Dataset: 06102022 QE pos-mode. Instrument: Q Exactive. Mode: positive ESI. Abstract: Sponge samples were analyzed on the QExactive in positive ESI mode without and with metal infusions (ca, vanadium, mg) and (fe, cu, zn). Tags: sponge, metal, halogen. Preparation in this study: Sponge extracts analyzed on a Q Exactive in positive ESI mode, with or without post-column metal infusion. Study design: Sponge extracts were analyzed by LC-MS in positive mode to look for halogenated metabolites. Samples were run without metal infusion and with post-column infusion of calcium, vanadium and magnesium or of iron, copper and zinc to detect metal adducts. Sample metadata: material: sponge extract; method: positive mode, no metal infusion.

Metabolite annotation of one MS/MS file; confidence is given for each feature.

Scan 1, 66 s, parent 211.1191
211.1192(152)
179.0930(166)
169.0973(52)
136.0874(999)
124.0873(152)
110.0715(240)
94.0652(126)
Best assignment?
Composition C9H15N4O2+; not identified further.
Peak formulas, by exact mass: m/z 211.1192 precursor; m/z 179.0930 C8H11N4O+ loss of CH4O; m/z 169.0973 C8H13N2O2+ loss of CH2N2; m/z 136.0874 C7H10N3+ loss of C2H5NO2; m/z 124.0873 C6H10N3+ loss of C3H5NO2; m/z 110.0715 C5H8N3+ loss of C4H7NO2; m/z 94.0652 C6H8N+ loss of C3H7N3O2

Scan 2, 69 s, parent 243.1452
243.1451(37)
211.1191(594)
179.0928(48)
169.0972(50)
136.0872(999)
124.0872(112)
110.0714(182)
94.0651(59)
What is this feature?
Ion C10H19N4O3+, likely [M+H]+ of C10H18N4O3; structure open.
Peak formulas, by exact mass: m/z 243.1451 precursor; m/z 211.1191 C9H15N4O2+ loss of CH4O; m/z 179.0928 C8H11N4O+ loss of C2H8O2; m/z 169.0972 C8H13N2O2+ loss of C2H6N2O; m/z 136.0872 C7H10N3+ loss of C3H9NO3; m/z 124.0872 C6H10N3+ loss of C4H9NO3; m/z 110.0714 C5H8N3+ loss of C5H11NO3; m/z 94.0651 C6H8N+ loss of C4H11N3O3

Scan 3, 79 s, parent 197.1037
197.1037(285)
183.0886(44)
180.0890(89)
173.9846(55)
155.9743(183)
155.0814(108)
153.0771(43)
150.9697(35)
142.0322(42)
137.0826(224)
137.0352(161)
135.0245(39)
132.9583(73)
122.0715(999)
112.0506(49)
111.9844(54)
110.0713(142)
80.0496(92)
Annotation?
Composition C8H13N4O2+; not identified further. May be an in-source fragment.
Peak formulas, by exact mass: m/z 197.1037 precursor; m/z 183.0886 C7H11N4O2+ loss of CH2; m/z 155.0814 C7H11N2O2+ loss of CH2N2; m/z 153.0771 C6H9N4O+ loss of C2H4O; m/z 137.0826 C6H9N4+ loss of C2H4O2; m/z 137.0352 C6H5N2O2+ loss of C2H8N2; m/z 122.0715 C6H8N3+ loss of C2H5NO2; m/z 112.0506 C4H6N3O+ loss of C4H7NO; m/z 110.0713 C5H8N3+ loss of C3H5NO2; m/z 80.0496 C5H6N+ loss of C3H7N3O2

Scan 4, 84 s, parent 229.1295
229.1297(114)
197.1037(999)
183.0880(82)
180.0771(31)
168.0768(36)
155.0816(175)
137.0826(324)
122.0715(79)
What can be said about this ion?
Ion C9H17N4O3+, likely [M+H]+ of C9H16N4O3; structure open.
Peak formulas, by exact mass: m/z 229.1297 precursor; m/z 197.1037 C8H13N4O2+ loss of CH4O; m/z 183.0880 C7H11N4O2+ loss of C2H6O; m/z 155.0816 C7H11N2O2+ loss of C2H6N2O; m/z 137.0826 C6H9N4+ loss of C3H8O3; m/z 122.0715 C6H8N3+ loss of C3H9NO3

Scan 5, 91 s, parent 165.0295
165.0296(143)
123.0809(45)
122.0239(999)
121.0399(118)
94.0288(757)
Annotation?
Composition C7H5N2O3+; not identified further.
Peak formulas, by exact mass: m/z 165.0296 precursor; m/z 122.0239 C6H4NO2+ loss of HNCO; m/z 121.0399 C6H5N2O+ loss of CO2; m/z 94.0288 C5H4NO+ loss of C2HNO2

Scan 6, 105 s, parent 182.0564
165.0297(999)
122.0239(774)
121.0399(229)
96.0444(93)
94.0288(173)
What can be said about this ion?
Composition C7H8N3O3+; not identified further.
Peak formulas, by exact mass: m/z 165.0297 C7H5N2O3+ loss of NH3; m/z 122.0239 C6H4NO2+ loss of CH4N2O; m/z 121.0399 C6H5N2O+ loss of CH3NO2; m/z 96.0444 C5H6NO+ loss of C2H2N2O2; m/z 94.0288 C5H4NO+ loss of C2H4N2O2

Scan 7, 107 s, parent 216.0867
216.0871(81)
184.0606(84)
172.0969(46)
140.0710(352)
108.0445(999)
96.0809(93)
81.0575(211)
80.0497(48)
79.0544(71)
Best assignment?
Ion C9H14NO5+, likely [M+H]+ of C9H13NO5; structure open.
Peak formulas, by exact mass: m/z 216.0871 precursor; m/z 184.0606 C8H10NO4+ loss of CH4O; m/z 172.0969 C8H14NO3+ loss of CO2; m/z 140.0710 C7H10NO2+ loss of C2H4O3; m/z 108.0445 C6H6NO+ loss of C3H8O4; m/z 96.0809 C6H10N+ loss of C3H4O5; m/z 80.0497 C5H6N+ loss of C4H8O5; m/z 79.0544 C6H7+ loss of C3H7NO5

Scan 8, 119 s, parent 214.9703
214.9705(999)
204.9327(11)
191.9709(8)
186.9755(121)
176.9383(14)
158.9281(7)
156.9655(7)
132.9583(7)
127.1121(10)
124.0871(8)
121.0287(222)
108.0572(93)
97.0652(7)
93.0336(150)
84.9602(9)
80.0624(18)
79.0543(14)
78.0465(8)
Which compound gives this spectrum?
Level 4: C8H8BrO2+.
Peak formulas, by exact mass: m/z 214.9705 precursor; m/z 186.9755 C7H8BrO+ loss of CO; m/z 121.0287 C7H5O2+ loss of CH3Br; m/z 108.0572 C7H8O+•; m/z 93.0336 C6H5O+ loss of C2H3BrO; m/z 79.0543 C6H7+ loss of C2HBrO2

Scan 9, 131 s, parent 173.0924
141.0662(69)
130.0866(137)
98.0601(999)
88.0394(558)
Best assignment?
Composition C7H13N2O3+; not identified further. May be an in-source fragment.
Peak formulas, by exact mass: m/z 141.0662 C6H9N2O2+ loss of CH4O; m/z 130.0866 C6H12NO2+ loss of HNCO; m/z 98.0601 C5H8NO+ loss of C2H5NO2; m/z 88.0394 C3H6NO2+ loss of C4H7NO

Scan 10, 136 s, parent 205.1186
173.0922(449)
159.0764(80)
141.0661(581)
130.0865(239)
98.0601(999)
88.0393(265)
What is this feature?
Composition C8H17N2O4+; not identified further.
Peak formulas, by exact mass: m/z 173.0922 C7H13N2O3+ loss of CH4O; m/z 159.0764 C6H11N2O3+ loss of C2H6O; m/z 141.0661 C6H9N2O2+ loss of C2H8O2; m/z 130.0865 C6H12NO2+ loss of C2H5NO2; m/z 98.0601 C5H8NO+ loss of C3H9NO3; m/z 88.0393 C3H6NO2+ loss of C5H11NO2

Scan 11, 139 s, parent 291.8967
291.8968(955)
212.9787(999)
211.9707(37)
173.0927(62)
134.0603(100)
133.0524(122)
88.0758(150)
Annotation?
Composition C8H8Br2NO+; not identified further.
Peak formulas, by exact mass: m/z 291.8968 precursor; m/z 212.9787 C8H8BrNO+•; m/z 134.0603 C8H8NO+ loss of Br2

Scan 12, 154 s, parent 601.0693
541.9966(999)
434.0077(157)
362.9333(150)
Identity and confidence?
No annotation.

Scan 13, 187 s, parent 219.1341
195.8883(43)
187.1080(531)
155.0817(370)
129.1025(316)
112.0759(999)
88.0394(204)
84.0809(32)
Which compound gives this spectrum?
Composition C9H19N2O4+; not identified further.
Peak formulas, by exact mass: m/z 187.1080 C8H15N2O3+ loss of CH4O; m/z 155.0817 C7H11N2O2+ loss of C2H8O2; m/z 129.1025 C6H13N2O+ loss of C3H6O3; m/z 112.0759 C6H10NO+ loss of C3H9NO3; m/z 88.0394 C3H6NO2+ loss of C6H13NO2

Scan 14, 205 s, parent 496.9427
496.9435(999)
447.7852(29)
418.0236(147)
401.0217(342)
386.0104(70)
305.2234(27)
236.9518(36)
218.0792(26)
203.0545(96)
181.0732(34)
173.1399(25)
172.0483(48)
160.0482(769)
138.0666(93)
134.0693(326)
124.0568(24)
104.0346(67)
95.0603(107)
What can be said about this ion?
Ion C15H16Br2N4NaO4+, likely [M+Na]+ of C15H16Br2N4O4; structure open.
Peak formulas, by exact mass: m/z 496.9435 precursor; m/z 401.0217 C15H15BrN4NaO3+ loss of HBrO; m/z 203.0545 C7H8N4NaO2+; m/z 172.0483 C7H7N3NaO+; m/z 160.0482 C6H7N3NaO+; m/z 138.0666 C6H8N3O+; m/z 134.0693 C5H9N3Na+; m/z 104.0346 C3H6NO3+; m/z 95.0603 C5H7N2+
Ranked candidates for C15H16Br2N4O4 [M+Na]+: COC1=C(Br)C(O)C2(C=C1Br)CC(C(=O)NCCc1cnc[nH]1)=NO2: 0.46; not listed: 0.54

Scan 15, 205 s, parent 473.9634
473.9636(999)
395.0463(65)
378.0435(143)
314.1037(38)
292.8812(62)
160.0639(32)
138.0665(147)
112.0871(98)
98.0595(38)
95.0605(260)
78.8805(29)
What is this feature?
Ion C14H19Br2N3NaO4+, likely [M+Na]+ of C14H19Br2N3O4; structure open. Another ion of the same compound would help confirm this.
Peak formulas, by exact mass: m/z 473.9636 precursor; m/z 395.0463 C14H19BrN3NaO4+•; m/z 378.0435 C14H18BrN3NaO3+ loss of HBrO; m/z 292.8812 C8H7Br2O2+ loss of C6H12N3NaO2; m/z 160.0639 C9H8N2O+•; m/z 138.0665 C6H8N3O+; m/z 112.0871 C5H10N3+; m/z 98.0595 C5H8NO+; m/z 95.0605 C5H7N2+

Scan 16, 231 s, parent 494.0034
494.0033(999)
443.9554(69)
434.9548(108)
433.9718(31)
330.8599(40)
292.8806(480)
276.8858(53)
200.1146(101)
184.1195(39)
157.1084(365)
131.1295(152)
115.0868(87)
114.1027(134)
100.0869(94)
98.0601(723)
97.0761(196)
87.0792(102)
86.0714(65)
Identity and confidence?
Ion C15H22Br2N5O4+, likely [M+H]+ of C15H21Br2N5O4; structure open.
Peak formulas, by exact mass: m/z 494.0033 precursor; m/z 433.9718 C14H18Br2N3O3+ loss of CH4N2O; m/z 330.8599 C10H5Br2O3+ loss of C5H17N5O; m/z 292.8806 C8H7Br2O2+; m/z 276.8858 C8H7Br2O+; m/z 200.1146 C7H14N5O2+; m/z 184.1195 C7H14N5O+; m/z 157.1084 C6H13N4O+; m/z 131.1295 C5H15N4+; m/z 115.0868 C5H11N2O+; m/z 114.1027 C5H12N3+; m/z 100.0869 C4H10N3+; m/z 98.0601 C5H8NO+; m/z 97.0761 C5H9N2+; m/z 86.0714 C3H8N3+
Ranked candidates for C15H21Br2N5O4 [M+H]+: COc1c(Br)cc(CC(=NO)C(=O)NCCCCNC(=N)N)c(O)c1Br: 0.11; purealidin L, COC1=C(Br)C(O)C2(C=C1Br)CC(C(=O)NCCCCNC(=N)N)=NO2: 0.05; COC1=C(Br)C(O)C2(C=C1Br)CC(C(=O)NCCCCNC=NN)=NO2: 0.04; not listed: 0.80

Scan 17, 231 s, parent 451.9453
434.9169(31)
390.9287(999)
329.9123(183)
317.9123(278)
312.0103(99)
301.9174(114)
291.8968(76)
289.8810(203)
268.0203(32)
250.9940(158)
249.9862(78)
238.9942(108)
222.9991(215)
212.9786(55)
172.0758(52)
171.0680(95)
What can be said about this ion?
Unassigned.

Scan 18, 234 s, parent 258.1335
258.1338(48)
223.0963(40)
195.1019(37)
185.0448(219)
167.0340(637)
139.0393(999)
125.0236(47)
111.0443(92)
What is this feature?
Ion C12H20NO5+, likely [M+NH4]+ of C12H16O5; structure open.
Peak formulas, by exact mass: m/z 258.1338 precursor; m/z 223.0963 C12H15O4+ loss of H2O + NH3; m/z 185.0448 C8H9O5+ loss of C4H11N; m/z 139.0393 C7H7O3+ loss of C5H13NO2; m/z 125.0236 C6H5O3+ loss of C6H15NO2; m/z 111.0443 C6H7O2+ loss of C6H13NO3

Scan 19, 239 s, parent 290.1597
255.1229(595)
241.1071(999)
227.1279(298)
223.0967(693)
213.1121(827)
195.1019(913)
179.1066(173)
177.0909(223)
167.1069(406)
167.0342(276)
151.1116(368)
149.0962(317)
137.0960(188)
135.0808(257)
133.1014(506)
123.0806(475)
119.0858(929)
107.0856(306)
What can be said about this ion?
Ion C13H24NO6+, likely [M+NH4]+ of C13H20O6; structure open.
Peak formulas, by exact mass: m/z 255.1229 C13H19O5+ loss of H2O + NH3; m/z 241.1071 C12H17O5+ loss of CH7NO; m/z 227.1279 C12H19O4+ loss of CH5NO2; m/z 223.0967 C12H15O4+ loss of CH9NO2; m/z 213.1121 C11H17O4+ loss of C2H7NO2; m/z 195.1019 C11H15O3+ loss of C2H9NO3; m/z 179.1066 C11H15O2+ loss of C2H9NO4; m/z 177.0909 C11H13O2+ loss of C2H11NO4; m/z 167.1069 C10H15O2+ loss of C3H9NO4; m/z 151.1116 C10H15O+ loss of C3H9NO5; m/z 149.0962 C10H13O+ loss of C3H11NO5; m/z 137.0960 C9H13O+ loss of C4H11NO5; m/z 135.0808 C9H11O+ loss of C4H13NO5; m/z 133.1014 C10H13+ loss of C3H11NO6; m/z 123.0806 C8H11O+ loss of C5H13NO5; m/z 119.0858 C9H11+ loss of C4H13NO6; m/z 107.0856 C8H11+ loss of C5H13NO6

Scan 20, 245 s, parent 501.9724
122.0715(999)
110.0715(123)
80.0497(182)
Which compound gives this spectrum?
Composition C16H18Br2N5O4+; not identified further.
Peak formulas, by exact mass: m/z 122.0715 C6H8N3+; m/z 110.0715 C5H8N3+; m/z 80.0497 C5H6N+
